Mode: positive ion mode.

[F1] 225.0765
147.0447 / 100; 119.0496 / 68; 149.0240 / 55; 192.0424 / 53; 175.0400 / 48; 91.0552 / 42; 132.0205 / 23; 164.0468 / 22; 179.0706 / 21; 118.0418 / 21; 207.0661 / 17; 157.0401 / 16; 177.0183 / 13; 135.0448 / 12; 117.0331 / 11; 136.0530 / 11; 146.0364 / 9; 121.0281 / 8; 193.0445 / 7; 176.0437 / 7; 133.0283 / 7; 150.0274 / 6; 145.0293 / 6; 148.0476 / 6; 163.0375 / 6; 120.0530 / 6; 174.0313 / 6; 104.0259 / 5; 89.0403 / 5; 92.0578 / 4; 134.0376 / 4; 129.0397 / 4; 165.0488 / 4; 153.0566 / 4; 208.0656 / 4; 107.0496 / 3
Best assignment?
Sinapic acid, C11H12O5, [M+H]+, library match (level 2). SMILES c1c(C=CC(=O)O)cc(OC)c(O)c1OC. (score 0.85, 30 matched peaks). Retention time: 3.1 min.
Peak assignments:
  91.0552 = C7H7+ benzyl/tropylium
  107.0496 = C7H7O+
  117.0331 = C8H5O+
  118.0418 = C8H6O+•
  119.0496 = C8H7O+
  121.0281 = C7H5O2+
  135.0448 = C8H7O2+ loss of C3H6O3
  145.0293 = C9H5O2+ loss of C2H8O3
  147.0447 = C9H7O2+ coumaroyl acylium
  149.0240 = C8H5O3+ loss of C3H8O2
  164.0468 = C9H8O3+•
  175.0400 = C10H7O3+ loss of CH6O2
  177.0183 = C9H5O4+ loss of C2H8O
  179.0706 = C10H11O3+ loss of CH2O2
  192.0424 = C10H8O4+•
  207.0661 = C11H11O4+ loss of H2O

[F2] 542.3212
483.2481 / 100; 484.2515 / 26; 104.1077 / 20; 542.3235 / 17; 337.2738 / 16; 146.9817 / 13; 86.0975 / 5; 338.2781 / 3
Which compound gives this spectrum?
Likely formula C26H50NO7P ([M+Na]+, ion C26H50NNaO7P+). (p = 0.99). Retention time: 6.8 min.
Peak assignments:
  86.0975 = C5H12N+
  104.1077 = C5H14NO+
  146.9817 = C2H5NaO4P+
  483.2481 = C23H41NaO7P+ loss of C3H9N
  542.3235 = precursor

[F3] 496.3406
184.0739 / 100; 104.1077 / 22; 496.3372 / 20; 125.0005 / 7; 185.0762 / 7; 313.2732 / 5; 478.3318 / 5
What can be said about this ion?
[M+H]+ of LPC 16:0, C24H50NO7P (rule-based lipid annotation). The spectrum gives chain length, not branching or attachment site. Retention time: 7.0 min.
Peak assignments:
  104.1077 = C5H14NO+
  125.0005 = C2H6O4P+
  184.0739 = C5H15NO4P+
  478.3318 = C24H49NO6P+ loss of H2O
  496.3372 = precursor

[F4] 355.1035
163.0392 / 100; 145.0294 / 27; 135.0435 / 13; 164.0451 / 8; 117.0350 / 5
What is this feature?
C16H18O9, seen as [M+H]+. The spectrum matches Chlorogenic Acid, O=C(C=Cc1ccc(O)c(O)c1)OC1CC(O)(C(=O)O)CC(O)C1O (MSI level 2). The spectrum does not separate it from Cryptochlorogenic acid (O=C(C=Cc1ccc(O)c(O)c1)OC1C(O)CC(O)(C(=O)O)CC1O). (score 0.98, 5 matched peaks). Retention time: 2.0 min.
Peak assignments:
  145.0294 = C9H5O2+
  163.0392 = C9H7O3+

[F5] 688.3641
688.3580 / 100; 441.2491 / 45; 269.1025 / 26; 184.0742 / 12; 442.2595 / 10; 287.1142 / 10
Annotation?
No annotation. Retention time: 7.3 min.

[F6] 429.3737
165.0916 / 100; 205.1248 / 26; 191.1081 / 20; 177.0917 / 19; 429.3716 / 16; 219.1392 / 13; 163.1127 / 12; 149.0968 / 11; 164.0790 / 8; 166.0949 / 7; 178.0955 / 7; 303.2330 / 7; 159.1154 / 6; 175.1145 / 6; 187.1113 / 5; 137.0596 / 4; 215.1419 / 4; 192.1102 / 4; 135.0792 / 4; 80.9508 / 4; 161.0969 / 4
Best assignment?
Ion formula C29H49O2+; adduct and structure open. (p = 0.98). Retention time: 10.0 min.
Peak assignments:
  137.0596 = C8H9O2+
  149.0968 = C10H13O+
  163.1127 = C11H15O+
  165.0916 = C10H13O2+
  177.0917 = C11H13O2+
  191.1081 = C12H15O2+
  219.1392 = C14H19O2+
  303.2330 = C20H31O2+
  429.3716 = precursor
Chance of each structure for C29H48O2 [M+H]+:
  Cc1c(C)c2c(c(C)c1O)CCC(C)(C=CCC(C)CCCC(C)CCCC(C)C)O2: 0.26
  not listed: 0.74

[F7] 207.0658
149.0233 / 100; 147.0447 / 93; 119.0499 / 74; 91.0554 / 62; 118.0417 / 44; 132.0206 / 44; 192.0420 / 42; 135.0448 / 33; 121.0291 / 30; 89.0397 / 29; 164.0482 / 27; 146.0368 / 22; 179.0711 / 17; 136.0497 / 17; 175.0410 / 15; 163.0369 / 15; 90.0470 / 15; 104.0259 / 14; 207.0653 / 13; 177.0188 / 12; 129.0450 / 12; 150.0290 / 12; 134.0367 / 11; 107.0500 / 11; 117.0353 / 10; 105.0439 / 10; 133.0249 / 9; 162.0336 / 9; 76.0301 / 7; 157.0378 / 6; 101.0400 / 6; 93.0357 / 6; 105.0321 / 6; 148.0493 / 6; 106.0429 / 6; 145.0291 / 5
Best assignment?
Ion formula C11H11O4+; adduct and structure open. Likely class: Cinnamic acids and derivatives. (p = 1.00). Retention time: 3.1 min.
Peak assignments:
  89.0397 = C7H5+
  90.0470 = C7H6+•
  91.0554 = C7H7+
  104.0259 = C7H4O+•
  107.0500 = C7H7O+
  118.0417 = C8H6O+•
  119.0499 = C8H7O+ loss of C3H4O3
  121.0291 = C7H5O2+ loss of C4H6O2
  134.0367 = C8H6O2+•
  135.0448 = C8H7O2+ loss of C3H4O2
  145.0291 = C9H5O2+ loss of C2H6O2
  146.0368 = C9H6O2+•
  147.0447 = C9H7O2+ loss of C2H4O2
  149.0233 = C8H5O3+ loss of C3H6O
  164.0482 = C9H8O3+•
  177.0188 = C9H5O4+ loss of C2H6
  179.0711 = C10H11O3+ loss of CO
  192.0420 = C10H8O4+•
  207.0653 = precursor

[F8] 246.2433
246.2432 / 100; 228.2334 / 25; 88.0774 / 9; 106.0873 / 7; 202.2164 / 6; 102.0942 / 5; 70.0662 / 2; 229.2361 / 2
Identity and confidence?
Ion formula C14H32NO2+; adduct and structure open. (p = 1.00). Retention time: 5.0 min.
Peak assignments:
  202.2164 = C12H28NO+ loss of C2H4O
  228.2334 = C14H30NO+ loss of H2O
  246.2432 = precursor

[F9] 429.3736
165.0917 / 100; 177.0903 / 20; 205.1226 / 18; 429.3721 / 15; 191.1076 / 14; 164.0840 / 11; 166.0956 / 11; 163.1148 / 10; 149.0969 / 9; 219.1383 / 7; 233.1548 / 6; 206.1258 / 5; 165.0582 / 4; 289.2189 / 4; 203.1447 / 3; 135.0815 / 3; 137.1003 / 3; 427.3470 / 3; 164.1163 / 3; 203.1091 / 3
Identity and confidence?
Ion formula C29H49O2+; adduct and structure open. (p = 0.98). Retention time: 10.6 min.
Peak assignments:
  149.0969 = C10H13O+
  164.0840 = C10H12O2+•
  165.0917 = C10H13O2+
  191.1076 = C12H15O2+
  205.1226 = C13H17O2+
  219.1383 = C14H19O2+
  233.1548 = C15H21O2+
  429.3721 = precursor
Chance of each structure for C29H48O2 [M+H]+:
  Cc1c(C)c2c(c(C)c1O)CCC(C)(C=CCC(C)CCCC(C)CCCC(C)C)O2: 0.26
  not listed: 0.74

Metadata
Source given for the study: food metagenome
Acquired on: maXis
Study design: Global FoodOmics survey of thousands of food and beverage samples, ethanol-extracted and profiled by untargeted LC-MS/MS. It includes a cider fermentation time series of apple juice and skin sampled over fermentation days across orchards and apple varieties.
Method: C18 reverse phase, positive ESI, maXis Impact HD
Extract: ethanol-water
Material: food
Dataset: GFOP - Food - Plate1-26;28
Keywords: Food, Global FoodOmics, GFOP, Beverage
